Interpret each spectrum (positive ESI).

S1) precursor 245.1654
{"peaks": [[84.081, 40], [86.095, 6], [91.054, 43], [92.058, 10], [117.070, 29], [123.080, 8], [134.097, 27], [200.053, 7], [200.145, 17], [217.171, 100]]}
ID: Likely formula C15H20N2O ([M+H]+, ion C15H21N2O+). Likely class: Carboxylic acids and derivatives. Elutes at 136 s.
Chance of each structure for C15H20N2O [M+H]+: Verruculotoxin, OC1=NC(Cc2ccccc2)CN2CCCCC12 (36%); none of these (64%)
Peak formulas, by exact mass: 84.081 C5H10N+; 86.095 C5H12N+; 91.054 C7H7+; 117.070 C9H9+; 134.097 C9H12N+; 200.145 C14H18N+; 217.171 C14H21N2+

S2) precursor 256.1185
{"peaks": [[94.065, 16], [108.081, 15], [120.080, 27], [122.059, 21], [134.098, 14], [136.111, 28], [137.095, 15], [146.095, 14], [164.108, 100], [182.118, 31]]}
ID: Likely formula C12H17NO5 ([M+H]+, ion C12H18NO5+). Elutes at 150 s.
Peak formulas, by exact mass: 94.065 C6H8N+; 108.081 C7H10N+; 120.080 C8H10N+; 122.059 C7H8NO+; 134.098 C9H12N+; 136.111 C9H14N+; 137.095 C9H13O+; 146.095 C10H12N+; 164.108 C10H14NO+; 182.118 C10H16NO2+

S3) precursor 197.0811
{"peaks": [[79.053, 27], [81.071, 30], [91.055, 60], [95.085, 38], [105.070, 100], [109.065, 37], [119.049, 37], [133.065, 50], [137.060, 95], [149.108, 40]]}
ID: Likely formula C10H12O4 ([M+H]+, ion C10H13O4+). Elutes at 157 s.
Chance of each structure for C10H12O4 [M+H]+: 4-(2-methyl-6-oxopyran-3-yl)butanoic acid, Cc1oc(=O)ccc1CCCC(=O)O (7%); 5-methyl-5-[(E)-(2-oxooxolan-3-ylidene)methyl]oxolan-2-one, CC1(C=C2CCOC2=O)CCC(=O)O1 (4%); none of these (89%)
Peak formulas, by exact mass: 81.071 C6H9+; 91.055 C7H7+; 95.085 C7H11+; 105.070 C8H9+; 109.065 C7H9O+; 119.049 C8H7O+; 133.065 C9H9O+

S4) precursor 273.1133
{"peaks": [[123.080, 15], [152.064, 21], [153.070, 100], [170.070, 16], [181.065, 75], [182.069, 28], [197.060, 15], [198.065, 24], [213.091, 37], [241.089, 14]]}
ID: Likely formula C16H16O4 ([M+H]+, ion C16H17O4+). Elutes at 170 s.
Chance of each structure for C16H16O4 [M+H]+: COc1ccc(C=Cc2ccc(OC)c(O)c2)cc1O (10%); 3,3'-dimethoxystilbene-4,4'-diol, COc1cc(C=Cc2ccc(O)c(OC)c2)ccc1O (8%); COc1ccc(C=Cc2ccc(O)c(OC)c2)cc1O (in silico) (3%); none of these (79%)
Peak formulas, by exact mass: 153.070 C12H9+; 197.060 C13H9O2+; 213.091 C14H13O2+

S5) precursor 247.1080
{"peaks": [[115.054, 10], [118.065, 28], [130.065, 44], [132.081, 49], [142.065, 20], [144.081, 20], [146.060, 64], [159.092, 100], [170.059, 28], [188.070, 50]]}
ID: C13H14N2O3, seen as [M+H]+. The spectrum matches N-Acetyltryptophan, CC(=O)NC(Cc1c[nH]c2ccccc12)C(=O)O (MSI level 2). (Organic acids and derivatives / Carboxylic acids and derivatives). Elutes at 174 s.
Peak formulas, by exact mass: 115.054 C9H7+; 118.065 C8H8N+; 130.065 C9H8N+ indolylmethyl (quinolinium); 132.081 C9H10N+; 142.065 C10H8N+; 144.081 C10H10N+; 146.060 C9H8NO+; 159.092 C10H11N2+ tryptophan immonium; 170.059 C11H8NO+; 188.070 C11H10NO2+

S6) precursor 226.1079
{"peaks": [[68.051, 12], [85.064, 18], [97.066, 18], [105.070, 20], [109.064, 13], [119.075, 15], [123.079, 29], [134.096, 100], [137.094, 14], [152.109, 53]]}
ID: Likely formula C11H15NO4 ([M+H]+, ion C11H16NO4+). Elutes at 176 s.
Peak formulas, by exact mass: 68.051 C4H6N+; 85.064 C5H9O+; 97.066 C6H9O+; 105.070 C8H9+; 109.064 C7H9O+; 134.096 C9H12N+

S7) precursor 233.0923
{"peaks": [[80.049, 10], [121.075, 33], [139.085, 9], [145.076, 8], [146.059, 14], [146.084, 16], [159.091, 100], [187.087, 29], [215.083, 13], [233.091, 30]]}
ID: Likely formula C12H12N2O3 ([M+H]+, ion C12H13N2O3+). Elutes at 176 s.
Peak formulas, by exact mass: 80.049 C5H6N+; 121.075 C7H9N2+; 145.076 C9H9N2+; 146.084 C9H10N2+•; 159.091 C10H11N2+; 187.087 C11H11N2O+; 215.083 C12H11N2O2+; 233.091 precursor

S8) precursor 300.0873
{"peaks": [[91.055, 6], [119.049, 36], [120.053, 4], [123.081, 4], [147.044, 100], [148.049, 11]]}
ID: The ion is C16H14NO5+. Elutes at 199 s.
Peak formulas, by exact mass: 91.055 C7H7+; 119.049 C8H7O+; 147.044 C9H7O2+

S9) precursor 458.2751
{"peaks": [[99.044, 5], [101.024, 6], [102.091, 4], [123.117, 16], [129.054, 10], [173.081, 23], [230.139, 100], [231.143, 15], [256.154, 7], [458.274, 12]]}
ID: Likely formula C23H39NO8 ([M+H]+, ion C23H40NO8+). Likely class: Carboxylic acids and derivatives. Elutes at 202 s.
Chance of each structure for C23H39NO8 [M+H]+: CCOC(=O)CCC(=O)OCCN1C(C)(C)CC(OC(=O)CCC(=O)OCC)CC1(C)C (in silico) (22%); none of these (78%)
Peak formulas, by exact mass: 99.044 C5H7O2+; 101.024 C4H5O3+; 123.117 C9H15+; 129.054 C6H9O3+; 173.081 C8H13O4+; 230.139 C11H20NO4+; 256.154 C13H22NO4+; 458.274 precursor

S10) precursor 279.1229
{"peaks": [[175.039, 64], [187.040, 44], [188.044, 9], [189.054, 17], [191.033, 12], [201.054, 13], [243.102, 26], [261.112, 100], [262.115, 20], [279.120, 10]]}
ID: Likely formula C15H18O5 ([M+H]+, ion C15H19O5+). Elutes at 238 s.
Peak formulas, by exact mass: 175.039 C10H7O3+; 189.054 C11H9O3+; 191.033 C10H7O4+; 201.054 C12H9O3+; 243.102 C15H15O3+; 261.112 C15H17O4+; 279.120 precursor

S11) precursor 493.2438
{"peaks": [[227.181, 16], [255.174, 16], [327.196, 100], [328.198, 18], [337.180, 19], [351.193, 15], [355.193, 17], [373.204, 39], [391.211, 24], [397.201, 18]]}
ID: Likely formula C26H36O9 ([M+H]+, ion C26H37O9+). Elutes at 251 s.
Peak formulas, by exact mass: 227.181 C17H23+; 255.174 C18H23O+; 327.196 C21H27O3+; 355.193 C22H27O4+; 373.204 C22H29O5+; 391.211 C22H31O6+; 397.201 C24H29O5+

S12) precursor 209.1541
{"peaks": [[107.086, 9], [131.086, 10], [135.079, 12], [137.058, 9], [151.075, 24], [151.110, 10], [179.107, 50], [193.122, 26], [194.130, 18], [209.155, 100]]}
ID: Likely formula C13H20O2 ([M+H]+, ion C13H21O2+). Likely class: Pyrans. Elutes at 257 s.
Peak formulas, by exact mass: 107.086 C8H11+; 131.086 C10H11+; 135.079 C9H11O+; 151.075 C9H11O2+; 179.107 C11H15O2+; 193.122 C12H17O2+; 194.130 C12H18O2+•; 209.155 precursor

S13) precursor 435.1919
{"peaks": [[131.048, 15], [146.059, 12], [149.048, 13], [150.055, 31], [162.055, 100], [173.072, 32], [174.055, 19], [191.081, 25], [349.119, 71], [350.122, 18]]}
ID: The ion is C25H27N2O5+. Likely class: Carboxylic acids and derivatives. Elutes at 260 s.
Peak formulas, by exact mass: 131.048 C9H7O+; 146.059 C9H8NO+; 149.048 C8H7NO2+•; 150.055 C8H8NO2+; 162.055 C9H8NO2+; 173.072 C10H9N2O+; 174.055 C10H8NO2+; 191.081 C10H11N2O2+; 349.119 C20H17N2O4+

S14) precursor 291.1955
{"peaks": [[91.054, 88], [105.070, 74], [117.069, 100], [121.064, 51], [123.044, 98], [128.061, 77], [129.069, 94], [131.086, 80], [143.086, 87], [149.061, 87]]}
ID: The ion is C18H27O3+. Elutes at 263 s.
Chance of each structure: CC12CCC3C4CCC(=O)C(=O)C4CCC3C1CCC2O as [M+H]+ (6%); CCCCCC1C=CC(=O)C1C=CC(O)CCCCC(=O)O as [M+H-H2O]+ (4%); none of these (90%)
Peak formulas, by exact mass: 91.054 C7H7+; 105.070 C8H9+; 117.069 C9H9+; 121.064 C8H9O+; 128.061 C10H8+•; 129.069 C10H9+; 131.086 C10H11+; 143.086 C11H11+; 149.061 C9H9O2+

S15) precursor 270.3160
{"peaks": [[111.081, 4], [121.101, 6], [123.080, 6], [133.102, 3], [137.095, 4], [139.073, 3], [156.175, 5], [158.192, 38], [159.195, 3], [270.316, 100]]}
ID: The ion is C18H40N+. Likely class: Organonitrogen compounds. Elutes at 276 s.
Peak formulas, by exact mass: 156.175 C10H22N+; 158.192 C10H24N+; 270.316 precursor

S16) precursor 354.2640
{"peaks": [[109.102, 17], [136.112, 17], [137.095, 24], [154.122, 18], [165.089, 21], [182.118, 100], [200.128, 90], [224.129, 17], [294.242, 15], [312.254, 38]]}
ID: The ion is C20H36NO4+. Elutes at 306 s.
Peak formulas, by exact mass: 109.102 C8H13+; 136.112 C9H14N+; 137.095 C9H13O+; 154.122 C9H16NO+; 182.118 C10H16NO2+; 200.128 C10H18NO3+; 224.129 C12H18NO3+; 294.242 C18H32NO2+; 312.254 C18H34NO3+

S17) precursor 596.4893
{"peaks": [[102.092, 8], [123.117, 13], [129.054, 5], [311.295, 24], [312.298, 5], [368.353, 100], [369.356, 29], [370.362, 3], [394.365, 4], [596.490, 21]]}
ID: The ion is C35H66NO6+. Elutes at 360 s.
Peak formulas, by exact mass: 102.092 C5H12NO+; 123.117 C9H15+; 129.054 C6H9O3+; 311.295 C20H39O2+; 368.353 C23H46NO2+; 596.490 precursor

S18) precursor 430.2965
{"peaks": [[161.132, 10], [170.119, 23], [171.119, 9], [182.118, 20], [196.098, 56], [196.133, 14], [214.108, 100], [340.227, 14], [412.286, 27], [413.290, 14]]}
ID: Level 3: C26H39NO4 | [M+H]+ | CCC(C)c1c(O)c(C(=O)C2C3C(C)CC(C)CC3C=CC2C2(C)OC2C)c(O)n1C or isomer. Elutes at 372 s.
Peak formulas, by exact mass: 161.132 C12H17+; 170.119 C9H16NO2+; 182.118 C10H16NO2+; 196.098 C10H14NO3+; 196.133 C11H18NO2+; 214.108 C10H16NO4+; 340.227 C22H30NO2+; 412.286 C26H38NO3+; 413.290 C26H39NO3+•

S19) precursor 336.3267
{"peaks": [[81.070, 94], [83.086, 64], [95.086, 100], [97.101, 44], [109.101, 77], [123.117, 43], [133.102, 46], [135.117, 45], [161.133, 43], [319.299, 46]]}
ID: Likely formula C22H41NO ([M+H]+, ion C22H42NO+). Elutes at 390 s.
Peak formulas, by exact mass: 81.070 C6H9+; 83.086 C6H11+; 95.086 C7H11+; 97.101 C7H13+; 109.101 C8H13+; 123.117 C9H15+; 133.102 C10H13+; 135.117 C10H15+; 161.133 C12H17+; 319.299 C22H39O+

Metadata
Source: Hansfordia pulvinata
Instrument: impact HD
Preparation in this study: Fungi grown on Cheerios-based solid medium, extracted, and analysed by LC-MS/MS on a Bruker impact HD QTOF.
Medium: Cheerios-based medium
Material: fungal culture extract
Study: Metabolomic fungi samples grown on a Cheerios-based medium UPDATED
Tags: Metabolomic, fungi, Microbes, Cheerios
Repository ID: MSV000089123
